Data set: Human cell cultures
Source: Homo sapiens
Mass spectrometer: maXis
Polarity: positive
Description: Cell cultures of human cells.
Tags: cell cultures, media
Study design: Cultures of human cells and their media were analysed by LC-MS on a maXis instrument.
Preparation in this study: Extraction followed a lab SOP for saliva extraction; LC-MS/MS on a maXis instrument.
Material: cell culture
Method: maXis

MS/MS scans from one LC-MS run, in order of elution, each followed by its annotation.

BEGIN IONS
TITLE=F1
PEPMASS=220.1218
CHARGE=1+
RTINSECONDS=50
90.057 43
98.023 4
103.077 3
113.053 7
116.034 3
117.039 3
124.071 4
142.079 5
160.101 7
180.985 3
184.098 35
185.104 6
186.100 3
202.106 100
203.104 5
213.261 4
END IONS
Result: C9H17NO5, seen as [M+H]+; assigned to pantothenic acid, CC(C)(CO)C(O)C(=O)NCCC(=O)O. Likely class: Organooxygen compounds.
Chance of each structure for C9H17NO5 [M+H]+: pantothenic acid, CC(C)(CO)C(O)C(=O)NCCC(=O)O: 0.90; something else: 0.10
Peak formulas, by exact mass: 202.106 = C9H16NO4+ (H2O lost); 184.098 = C9H14NO3+ (2 H2O lost); 90.057 = C3H8NO2+

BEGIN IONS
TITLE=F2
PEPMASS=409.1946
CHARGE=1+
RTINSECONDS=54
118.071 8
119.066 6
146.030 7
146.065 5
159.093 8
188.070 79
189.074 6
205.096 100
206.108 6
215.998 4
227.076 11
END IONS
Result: The ion is C22H25N4O4+. Likely class: Indoles and derivatives.
Chance of each structure for C11H12N2O2 [2M+H]+: Tryptophan, NC(Cc1c[nH]c2ccccc12)C(=O)O: 0.30; something else: 0.70
Peak formulas, by exact mass: 227.076 = C8H11N4O4+; 159.093 = C10H11N2+

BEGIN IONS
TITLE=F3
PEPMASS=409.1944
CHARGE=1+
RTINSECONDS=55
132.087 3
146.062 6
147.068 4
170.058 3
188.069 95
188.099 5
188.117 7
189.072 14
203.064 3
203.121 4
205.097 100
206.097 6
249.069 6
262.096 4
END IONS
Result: The ion is C22H25N4O4+. Likely class: Indoles and derivatives.
Chance of each structure for C11H12N2O2 [2M+H]+: Tryptophan, NC(Cc1c[nH]c2ccccc12)C(=O)O: 0.30; something else: 0.70
Peak formulas, by exact mass: 206.097 = C15H12N+; 205.097 = C11H13N2O2+; 188.117 = C11H14N3+; 147.068 = C7H7N4+; 146.062 = C9H8NO+

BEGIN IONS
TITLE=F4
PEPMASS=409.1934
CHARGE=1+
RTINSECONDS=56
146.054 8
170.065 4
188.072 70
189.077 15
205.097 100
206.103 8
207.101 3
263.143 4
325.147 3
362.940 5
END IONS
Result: The ion is C22H25N4O4+. Likely class: Indoles and derivatives.
Peak formulas, by exact mass: 205.097 = C11H13N2O2+; 188.072 = C11H10NO2+

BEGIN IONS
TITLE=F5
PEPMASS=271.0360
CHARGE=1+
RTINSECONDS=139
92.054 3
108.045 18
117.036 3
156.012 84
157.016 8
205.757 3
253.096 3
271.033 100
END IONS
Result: C9H10N4O2S2, seen as [M+H]+; assigned to sulfamethizole, Cc1nnc(NS(=O)(=O)c2ccc(N)cc2)s1. Likely class: Benzene and substituted derivatives.
Chance of each structure for C9H10N4O2S2 [M+H]+: sulfamethizole, Cc1nnc(NS(=O)(=O)c2ccc(N)cc2)s1: 0.91; something else: 0.09
Peak formulas, by exact mass: 271.033 = C9H11N4O2S2+ (precursor); 156.012 = C6H6NO2S+ (*S(=O)(=O)c1ccc(N)cc1); 108.045 = C6H6NO+

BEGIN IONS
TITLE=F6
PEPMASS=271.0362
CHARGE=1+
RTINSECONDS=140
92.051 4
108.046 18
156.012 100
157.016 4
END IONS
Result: C9H10N4O2S2, seen as [M+H]+; assigned to sulfamethizole, Cc1nnc(NS(=O)(=O)c2ccc(N)cc2)s1. Likely class: Benzene and substituted derivatives.
Chance of each structure for C9H10N4O2S2 [M+H]+: sulfamethizole, Cc1nnc(NS(=O)(=O)c2ccc(N)cc2)s1: 0.94; something else: 0.06
Peak formulas, by exact mass: 156.012 = C6H6NO2S+ (*S(=O)(=O)c1ccc(N)cc1); 108.046 = C6H6NO+; 92.051 = C6H6N+ (*c1ccc(N)cc1)

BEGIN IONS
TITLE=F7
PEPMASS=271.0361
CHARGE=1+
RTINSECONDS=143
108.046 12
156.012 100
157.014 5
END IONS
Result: C9H10N4O2S2, seen as [M+H]+; assigned to sulfamethizole, Cc1nnc(NS(=O)(=O)c2ccc(N)cc2)s1. Likely class: Benzene and substituted derivatives.
Chance of each structure for C9H10N4O2S2 [M+H]+: sulfamethizole, Cc1nnc(NS(=O)(=O)c2ccc(N)cc2)s1: 0.94; something else: 0.06
Peak formulas, by exact mass: 156.012 = C6H6NO2S+ (*S(=O)(=O)c1ccc(N)cc1); 108.046 = C6H6NO+

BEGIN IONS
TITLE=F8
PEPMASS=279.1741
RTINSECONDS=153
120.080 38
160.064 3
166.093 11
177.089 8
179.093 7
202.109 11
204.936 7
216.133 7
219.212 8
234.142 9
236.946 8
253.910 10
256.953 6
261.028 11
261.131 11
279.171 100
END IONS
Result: Unassigned.

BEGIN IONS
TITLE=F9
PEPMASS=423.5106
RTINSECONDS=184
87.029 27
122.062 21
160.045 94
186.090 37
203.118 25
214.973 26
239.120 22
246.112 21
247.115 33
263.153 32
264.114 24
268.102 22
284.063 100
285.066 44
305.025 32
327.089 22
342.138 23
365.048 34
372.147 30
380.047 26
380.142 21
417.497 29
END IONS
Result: Unknown.

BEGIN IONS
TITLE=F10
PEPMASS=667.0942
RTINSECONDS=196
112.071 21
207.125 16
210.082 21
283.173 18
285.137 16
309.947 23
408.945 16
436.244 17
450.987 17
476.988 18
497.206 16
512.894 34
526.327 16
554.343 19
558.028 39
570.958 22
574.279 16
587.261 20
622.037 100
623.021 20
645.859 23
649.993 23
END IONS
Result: No confident match or formula.

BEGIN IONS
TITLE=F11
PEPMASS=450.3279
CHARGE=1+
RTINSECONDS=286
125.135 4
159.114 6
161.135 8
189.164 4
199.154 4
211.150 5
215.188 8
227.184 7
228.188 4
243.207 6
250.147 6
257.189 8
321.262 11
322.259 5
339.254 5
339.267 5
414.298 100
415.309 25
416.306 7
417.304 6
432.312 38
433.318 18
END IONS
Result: Glycoursodeoxycholic acid, CC(CCC(=O)NCC(=O)O)C1CCC2C3C(O)CC4CC(O)CCC4(C)C3CCC12C or a close isomer (C26H43NO5, [M+H]+). Likely class: Steroids and steroid derivatives.
Peak formulas, by exact mass: 432.312 = C26H42NO4+ (H2O lost); 414.298 = C26H40NO3+ (2 H2O lost); 339.267 = C24H35O+; 339.254 = C20H35O4+; 322.259 = C16H36NO5+; 257.189 = C18H25O+; 250.147 = C14H20NO3+; 211.150 = C16H19+; 189.164 = C14H21+; 161.135 = C12H17+

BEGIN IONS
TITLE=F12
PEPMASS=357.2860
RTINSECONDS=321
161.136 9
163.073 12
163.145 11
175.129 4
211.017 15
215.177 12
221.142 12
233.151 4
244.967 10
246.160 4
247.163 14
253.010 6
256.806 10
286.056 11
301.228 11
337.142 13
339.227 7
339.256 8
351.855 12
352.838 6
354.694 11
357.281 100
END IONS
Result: No confident match or formula.

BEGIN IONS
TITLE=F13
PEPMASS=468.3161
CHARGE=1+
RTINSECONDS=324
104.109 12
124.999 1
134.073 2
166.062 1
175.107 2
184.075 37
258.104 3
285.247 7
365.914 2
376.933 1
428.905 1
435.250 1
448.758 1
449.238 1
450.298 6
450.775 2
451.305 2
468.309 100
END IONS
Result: The ion is C22H47NO7P+. Likely class: Glycerophospholipids.
Peak formulas, by exact mass: 468.309 = C22H47NO7P+ (precursor); 450.298 = C22H45NO6P+ (H2O lost); 104.109 = C5H14NO+

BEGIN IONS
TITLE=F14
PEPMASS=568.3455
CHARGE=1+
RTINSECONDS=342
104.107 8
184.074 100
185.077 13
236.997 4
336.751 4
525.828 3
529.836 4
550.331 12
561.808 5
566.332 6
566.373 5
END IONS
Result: Fragments are those of a lysophosphatidylcholine. Mass fits LPC 22:6, C30H50NO7P, as [M+H]+.
Peak formulas, by exact mass: 550.331 = C30H49NO6P+ (H2O lost); 104.107 = C5H14NO+

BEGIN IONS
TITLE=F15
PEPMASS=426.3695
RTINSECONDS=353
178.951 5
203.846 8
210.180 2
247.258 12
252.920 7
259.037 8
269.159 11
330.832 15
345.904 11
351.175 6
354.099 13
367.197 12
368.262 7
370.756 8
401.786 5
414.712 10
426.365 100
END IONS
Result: No confident match or formula.

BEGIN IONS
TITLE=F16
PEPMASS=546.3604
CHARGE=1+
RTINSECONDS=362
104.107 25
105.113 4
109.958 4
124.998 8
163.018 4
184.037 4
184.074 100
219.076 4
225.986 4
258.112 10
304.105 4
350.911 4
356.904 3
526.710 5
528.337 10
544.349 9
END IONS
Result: Lipid: LPC 20:3 (C28H52NO7P, [M+H]+). Double-bond position and branching are not determined.
Peak formulas, by exact mass: 184.074 = C5H15NO4P+; 104.107 = C5H14NO+

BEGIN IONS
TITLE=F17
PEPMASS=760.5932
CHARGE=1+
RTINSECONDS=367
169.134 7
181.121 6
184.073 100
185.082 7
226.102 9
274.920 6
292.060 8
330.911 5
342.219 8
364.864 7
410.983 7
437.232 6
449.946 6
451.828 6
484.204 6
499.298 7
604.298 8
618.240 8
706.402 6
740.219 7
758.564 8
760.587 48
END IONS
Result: [M+H]+ of PC 34:1, C42H82NO8P (rule-based lipid annotation). Sum composition; the individual chains are not resolved.
Peak formulas, by exact mass: 760.587 = C42H83NO8P+ (precursor); 437.232 = C20H38O8P+; 185.082 = C9H13O4+; 184.073 = C5H15NO4P+

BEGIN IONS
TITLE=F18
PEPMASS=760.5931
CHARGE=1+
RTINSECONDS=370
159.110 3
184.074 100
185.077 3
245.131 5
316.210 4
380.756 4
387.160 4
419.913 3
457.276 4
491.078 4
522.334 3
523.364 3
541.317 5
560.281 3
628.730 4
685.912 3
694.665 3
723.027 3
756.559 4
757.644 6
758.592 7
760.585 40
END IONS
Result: Level 3: PC 34:1 | C42H82NO8P | [M+H]+.
Peak formulas, by exact mass: 760.585 = C42H83NO8P+ (precursor); 184.074 = C5H15NO4P+

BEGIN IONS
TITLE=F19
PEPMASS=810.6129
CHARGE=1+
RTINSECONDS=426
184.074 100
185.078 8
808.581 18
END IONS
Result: Likely formula C46H84NO8P ([M+H]+, ion C46H85NO8P+). Likely class: Glycerophospholipids.
Peak formulas, by exact mass: 184.074 = C5H15NO4P+

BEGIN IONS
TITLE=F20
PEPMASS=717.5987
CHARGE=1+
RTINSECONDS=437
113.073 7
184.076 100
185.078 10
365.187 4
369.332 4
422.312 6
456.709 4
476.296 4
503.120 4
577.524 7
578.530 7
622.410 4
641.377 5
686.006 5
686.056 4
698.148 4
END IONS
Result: Level 3: SM 35:1;O2 | C40H81N2O6P | [M+H]+.
Peak formulas, by exact mass: 578.530 = C33H73NO4P+; 113.073 = C5H9N2O+

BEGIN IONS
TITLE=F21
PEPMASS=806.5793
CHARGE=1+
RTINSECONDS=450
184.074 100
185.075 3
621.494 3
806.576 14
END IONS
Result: Lipid: PC 38:6 (C46H80NO8P, [M+H]+).
Peak formulas, by exact mass: 806.576 = C46H81NO8P+ (precursor); 184.074 = C5H15NO4P+

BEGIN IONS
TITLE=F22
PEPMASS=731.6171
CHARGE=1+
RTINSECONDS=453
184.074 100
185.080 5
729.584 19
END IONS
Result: The ion is C41H84N2O6P+. Likely class: Sphingolipids.
Peak formulas, by exact mass: 184.074 = C5H15NO4P+

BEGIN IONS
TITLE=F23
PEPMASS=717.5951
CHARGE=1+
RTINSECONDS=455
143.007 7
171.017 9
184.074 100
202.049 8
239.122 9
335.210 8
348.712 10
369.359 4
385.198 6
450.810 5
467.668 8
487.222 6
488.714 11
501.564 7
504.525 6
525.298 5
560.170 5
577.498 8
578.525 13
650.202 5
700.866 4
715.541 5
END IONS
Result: sphingomyelin; SM 35:1;O2; C40H81N2O6P; [M+H]+.
Peak formulas, by exact mass: 578.525 = C33H73NO4P+; 577.498 = C33H70O5P+; 184.074 = C5H15NO4P+; 171.017 = C2H8N2O5P+

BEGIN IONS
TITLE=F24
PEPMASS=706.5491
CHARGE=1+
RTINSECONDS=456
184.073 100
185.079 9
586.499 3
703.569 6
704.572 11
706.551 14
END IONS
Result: Likely formula C38H76NO8P ([M+H]+, ion C38H77NO8P+). Likely class: Glycerophospholipids.
Peak formulas, by exact mass: 184.073 = C5H15NO4P+

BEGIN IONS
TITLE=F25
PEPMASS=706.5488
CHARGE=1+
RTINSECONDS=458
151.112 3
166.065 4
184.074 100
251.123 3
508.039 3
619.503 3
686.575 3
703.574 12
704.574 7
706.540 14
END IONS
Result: Likely formula C38H76NO8P ([M+H]+, ion C38H77NO8P+). Likely class: Glycerophospholipids.
Peak formulas, by exact mass: 706.540 = C38H77NO8P+ (precursor); 184.074 = C5H15NO4P+
